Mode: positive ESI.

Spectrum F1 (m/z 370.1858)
strong (>30%): 87.0441 [C4H7O2+] 89.0597 [C4H9O2+] 101.0597 [C5H9O2+] 133.0859 [C6H13O3+] 219.1216 271.1329 [C17H19O3+ (loss of CH9NO4)] 289.1436 [C17H21O4+ (loss of CH7NO3)] 307.1176 [C16H19O6+ (loss of C2H9NO)] 317.1384 [C18H21O5+ (loss of 2 H2O + NH3)] 335.1121 335.1492 [C18H23O6+ (loss of H2O + NH3)] 353.1224 353.1599 [C18H25O7+ (loss of NH3)]
medium (5-30%): 103.0390 [C4H7O3+] 113.0597 [C6H9O2+] 117.0546 [C5H9O3+] 127.0752 [C7H11O2+] 131.0703 [C6H11O3+] 229.1225 [C15H17O2+ (loss of C3H11NO5)] 243.1017 [C15H15O3+ (loss of C3H13NO4)] 243.1381 [C16H19O2+ (loss of C2H9NO5)] 261.1125 [C15H17O4+ (loss of C3H11NO3)] 275.1278 [C16H19O4+ (loss of C2H9NO3)] 289.1075 [C16H17O5+ (loss of C2H11NO2)] 299.1280 [C18H19O4+ (loss of H9NO3)] 307.1541 [C17H23O5+ (loss of CH5NO2)] 317.1018 370.1892 [precursor]
-> C18H28NO7+; most likely C18H24O7 as [M+NH4]+. No structure assigned. Estimated probability 0.98. tR 293 s.

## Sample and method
Source given for the study: environmental samples
MS platform: Q Exactive
Study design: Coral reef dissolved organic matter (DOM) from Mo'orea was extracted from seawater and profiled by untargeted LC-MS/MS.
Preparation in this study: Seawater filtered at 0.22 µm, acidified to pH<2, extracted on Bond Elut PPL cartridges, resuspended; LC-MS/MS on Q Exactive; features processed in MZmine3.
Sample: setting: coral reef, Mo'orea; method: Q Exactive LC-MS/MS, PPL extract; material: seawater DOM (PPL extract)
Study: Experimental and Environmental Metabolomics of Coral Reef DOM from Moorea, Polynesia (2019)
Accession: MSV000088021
